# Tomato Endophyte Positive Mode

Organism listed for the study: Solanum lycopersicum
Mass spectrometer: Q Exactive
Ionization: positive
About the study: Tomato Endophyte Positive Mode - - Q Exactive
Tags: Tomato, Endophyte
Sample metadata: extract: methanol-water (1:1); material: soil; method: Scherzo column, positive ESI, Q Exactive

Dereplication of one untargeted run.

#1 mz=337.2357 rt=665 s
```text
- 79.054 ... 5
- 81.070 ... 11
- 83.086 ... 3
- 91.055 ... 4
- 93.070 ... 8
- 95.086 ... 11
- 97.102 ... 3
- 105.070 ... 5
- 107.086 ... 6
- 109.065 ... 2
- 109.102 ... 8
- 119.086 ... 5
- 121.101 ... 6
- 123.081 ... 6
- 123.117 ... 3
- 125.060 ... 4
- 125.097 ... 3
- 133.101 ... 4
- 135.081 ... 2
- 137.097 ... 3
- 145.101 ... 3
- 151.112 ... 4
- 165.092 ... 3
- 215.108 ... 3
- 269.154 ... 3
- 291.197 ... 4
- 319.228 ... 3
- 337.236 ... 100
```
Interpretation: [M+H]+ of C20H32O4. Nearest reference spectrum 14-hydroxy-14-(hydroxymethyl)-5,9-dimethyltetracyclo[11.2.1.0,.0,]hexadecane-5-carboxylic acid, CC1(C(=O)O)CCCC2(C)C3CCC4CC3(CCC12)CC4(O)CO; the fit is partial, so an isomer is as likely.
Assigned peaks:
  79.054 C6H7+
  81.070 C6H9+
  83.086 C6H11+
  91.055 C7H7+
  93.070 C7H9+
  95.086 C7H11+
  97.102 C7H13+
  105.070 C8H9+
  107.086 C8H11+
  109.065 C7H9O+
  109.102 C8H13+
  119.086 C9H11+
  121.101 C9H13+
  123.081 C8H11O+
  123.117 C9H15+
  133.101 C10H13+
  135.081 C9H11O+
  137.097 C9H13O+
  145.101 C11H13+
  151.112 C10H15O+
  337.236 C20H33O4+ (precursor)

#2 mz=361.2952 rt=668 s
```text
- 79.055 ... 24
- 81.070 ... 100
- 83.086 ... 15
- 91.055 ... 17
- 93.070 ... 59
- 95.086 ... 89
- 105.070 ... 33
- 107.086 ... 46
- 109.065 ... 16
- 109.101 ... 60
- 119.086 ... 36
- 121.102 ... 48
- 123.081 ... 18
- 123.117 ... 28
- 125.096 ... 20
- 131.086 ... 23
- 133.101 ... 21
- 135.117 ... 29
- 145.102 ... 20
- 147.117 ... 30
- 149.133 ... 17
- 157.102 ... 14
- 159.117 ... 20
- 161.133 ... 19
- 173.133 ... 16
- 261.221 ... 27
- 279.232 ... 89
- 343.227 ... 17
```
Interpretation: C20H41O5+; most likely C20H40O5 as [M+H]+. No structure assigned. Class: Fatty Acyls.
Assigned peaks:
  79.055 C6H7+
  81.070 C6H9+
  83.086 C6H11+
  91.055 C7H7+
  93.070 C7H9+
  95.086 C7H11+
  105.070 C8H9+
  107.086 C8H11+
  109.065 C7H9O+
  109.101 C8H13+
  119.086 C9H11+
  121.102 C9H13+
  123.081 C8H11O+
  123.117 C9H15+
  125.096 C8H13O+
  131.086 C10H11+
  133.101 C10H13+
  135.117 C10H15+
  145.102 C11H13+
  147.117 C11H15+
  149.133 C11H17+
  157.102 C12H13+
  159.117 C12H15+
  161.133 C12H17+
  173.133 C13H17+
  261.221 C18H29O+
  279.232 C18H31O2+ loss of C2H10O3

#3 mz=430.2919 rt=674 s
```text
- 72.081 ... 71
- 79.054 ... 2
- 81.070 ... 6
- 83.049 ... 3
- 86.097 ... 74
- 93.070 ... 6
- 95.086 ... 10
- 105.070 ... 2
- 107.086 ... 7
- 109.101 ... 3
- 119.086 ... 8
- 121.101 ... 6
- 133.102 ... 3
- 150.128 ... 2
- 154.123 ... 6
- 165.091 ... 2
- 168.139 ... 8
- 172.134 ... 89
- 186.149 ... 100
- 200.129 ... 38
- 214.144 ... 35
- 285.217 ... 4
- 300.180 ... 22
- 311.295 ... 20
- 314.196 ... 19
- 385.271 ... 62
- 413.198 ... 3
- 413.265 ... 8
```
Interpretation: C21H40N3O6+; most likely C21H36N2O6 as [M+NH4]+. No structure assigned. Class: Peptidomimetics.
Assigned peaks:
  72.081 C4H10N+
  81.070 C6H9+
  86.097 C5H12N+
  93.070 C7H9+
  95.086 C7H11+
  107.086 C8H11+
  119.086 C9H11+
  121.101 C9H13+
  154.123 C9H16NO+
  168.139 C10H18NO+
  172.134 C9H18NO2+
  186.149 C10H20NO2+
  200.129 C10H18NO3+
  214.144 C11H20NO3+
  285.217 C15H29N2O3+
  300.180 C15H26NO5+
  311.295 C20H39O2+
  314.196 C16H28NO5+
  385.271 C20H37N2O5+ loss of CH3NO
  413.265 C21H37N2O6+ loss of NH3
Ranked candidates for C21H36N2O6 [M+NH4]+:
  12% CCC(C)C1NC(=O)C(C(C)C)OC(=O)C(C(C)C)NC(=O)C(C(C)C)OC1=O (in silico)
  6% CC(C)CC1NC(=O)C(C(C)C)OC(=O)C(C(C)C)NC(=O)C(C(C)C)OC1=O (in silico)
  82% something else

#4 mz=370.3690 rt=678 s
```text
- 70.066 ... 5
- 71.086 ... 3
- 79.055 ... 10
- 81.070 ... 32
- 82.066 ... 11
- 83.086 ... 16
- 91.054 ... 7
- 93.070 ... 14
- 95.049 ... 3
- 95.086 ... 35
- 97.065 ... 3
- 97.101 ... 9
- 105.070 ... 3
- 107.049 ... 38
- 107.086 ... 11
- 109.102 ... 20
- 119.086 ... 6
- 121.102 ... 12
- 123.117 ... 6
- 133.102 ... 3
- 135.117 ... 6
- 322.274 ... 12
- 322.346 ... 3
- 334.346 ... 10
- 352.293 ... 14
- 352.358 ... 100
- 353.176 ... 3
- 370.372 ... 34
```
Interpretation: C23H48NO2+; most likely C23H47NO2 as [M+H]+. No structure assigned.
Assigned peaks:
  70.066 C4H8N+
  79.055 C6H7+
  81.070 C6H9+
  82.066 C5H8N+
  83.086 C6H11+
  91.054 C7H7+
  93.070 C7H9+
  95.086 C7H11+
  97.101 C7H13+
  107.086 C8H11+
  109.102 C8H13+
  119.086 C9H11+
  121.102 C9H13+
  123.117 C9H15+
  135.117 C10H15+
  334.346 C23H44N+ loss of 2 H2O
  352.358 C23H46NO+ loss of H2O
  370.372 C23H48NO2+ (precursor)

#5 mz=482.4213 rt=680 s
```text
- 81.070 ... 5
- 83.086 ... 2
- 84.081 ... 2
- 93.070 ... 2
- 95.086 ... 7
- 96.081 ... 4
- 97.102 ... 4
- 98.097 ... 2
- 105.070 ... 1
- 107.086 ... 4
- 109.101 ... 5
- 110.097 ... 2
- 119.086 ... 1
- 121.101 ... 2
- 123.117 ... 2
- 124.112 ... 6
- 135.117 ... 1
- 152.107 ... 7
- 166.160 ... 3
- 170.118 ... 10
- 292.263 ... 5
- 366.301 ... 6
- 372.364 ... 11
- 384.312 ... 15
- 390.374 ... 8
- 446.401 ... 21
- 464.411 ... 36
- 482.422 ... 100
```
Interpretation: Ion formula C29H56NO4+; adduct and structure open.
Assigned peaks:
  81.070 C6H9+
  83.086 C6H11+
  84.081 C5H10N+
  93.070 C7H9+
  95.086 C7H11+
  96.081 C6H10N+
  97.102 C7H13+
  98.097 C6H12N+
  107.086 C8H11+
  109.101 C8H13+
  110.097 C7H12N+
  121.101 C9H13+
  123.117 C9H15+
  124.112 C8H14N+
  135.117 C10H15+
  152.107 C9H14NO+
  166.160 C11H20N+
  170.118 C9H16NO2+
  292.263 C19H34NO+
  366.301 C22H40NO3+
  372.364 C26H46N+
  384.312 C22H42NO4+ loss of C7H14
  390.374 C26H48NO+ loss of C3H8O3
  446.401 C29H52NO2+ loss of 2 H2O
  464.411 C29H54NO3+ loss of H2O
  482.422 C29H56NO4+ (precursor)

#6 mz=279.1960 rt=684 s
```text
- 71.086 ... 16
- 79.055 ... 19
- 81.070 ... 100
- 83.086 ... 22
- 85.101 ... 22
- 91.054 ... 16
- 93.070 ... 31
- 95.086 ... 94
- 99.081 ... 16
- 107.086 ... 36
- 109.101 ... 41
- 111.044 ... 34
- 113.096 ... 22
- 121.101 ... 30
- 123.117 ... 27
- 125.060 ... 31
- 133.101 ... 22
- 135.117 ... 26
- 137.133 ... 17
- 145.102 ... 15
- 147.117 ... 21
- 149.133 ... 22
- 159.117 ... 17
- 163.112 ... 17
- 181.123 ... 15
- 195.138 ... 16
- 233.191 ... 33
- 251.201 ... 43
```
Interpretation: Ion formula C17H27O3+; adduct and structure open.
Assigned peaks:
  71.086 C5H11+
  79.055 C6H7+
  81.070 C6H9+
  83.086 C6H11+
  85.101 C6H13+
  91.054 C7H7+
  93.070 C7H9+
  95.086 C7H11+
  99.081 C6H11O+
  107.086 C8H11+
  109.101 C8H13+
  111.044 C6H7O2+
  113.096 C7H13O+
  121.101 C9H13+
  123.117 C9H15+
  125.060 C7H9O2+
  133.101 C10H13+
  135.117 C10H15+
  137.133 C10H17+
  145.102 C11H13+
  147.117 C11H15+
  149.133 C11H17+
  159.117 C12H15+
  163.112 C11H15O+
  181.123 C11H17O2+ loss of C6H10O
  195.138 C12H19O2+ loss of C5H8O
  233.191 C16H25O+ loss of CH2O2
  251.201 C16H27O2+ loss of CO

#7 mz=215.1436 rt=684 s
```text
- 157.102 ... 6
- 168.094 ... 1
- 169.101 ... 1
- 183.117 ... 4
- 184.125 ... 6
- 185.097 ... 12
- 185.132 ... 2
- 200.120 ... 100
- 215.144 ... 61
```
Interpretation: Ion formula C15H19O+; adduct and structure open.
Assigned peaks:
  157.102 C12H13+ loss of C3H6O
  183.117 C14H15+ loss of CH4O
  185.097 C13H13O+ loss of C2H6
  200.120 C14H16O+•
  215.144 C15H19O+ (precursor)

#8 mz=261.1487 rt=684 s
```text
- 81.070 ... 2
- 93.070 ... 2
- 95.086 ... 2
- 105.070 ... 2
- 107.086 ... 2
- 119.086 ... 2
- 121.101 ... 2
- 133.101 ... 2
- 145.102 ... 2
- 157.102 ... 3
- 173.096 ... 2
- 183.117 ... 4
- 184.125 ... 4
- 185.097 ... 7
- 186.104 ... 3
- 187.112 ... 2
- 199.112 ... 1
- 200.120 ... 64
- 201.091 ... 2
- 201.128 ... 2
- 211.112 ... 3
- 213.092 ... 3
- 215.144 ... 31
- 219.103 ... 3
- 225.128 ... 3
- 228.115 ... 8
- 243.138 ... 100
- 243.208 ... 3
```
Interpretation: C16H21O3+; most likely C16H20O3 as [M+H]+. No structure assigned.
Assigned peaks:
  183.117 C14H15+ loss of C2H6O3
  185.097 C13H13O+ loss of C3H8O2
  200.120 C14H16O+•
  215.144 C15H19O+ loss of CH2O2
  243.138 C16H19O2+ loss of H2O
Ranked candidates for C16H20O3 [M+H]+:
  28% Lacinilene C 7-methyl ether, COc1cc2c(cc1C)C(C(C)C)=CC(=O)C2(C)O
  7% COc1c(C)cc(C(=CC(=O)O)C2CC2)c(C)c1C
  65% something else
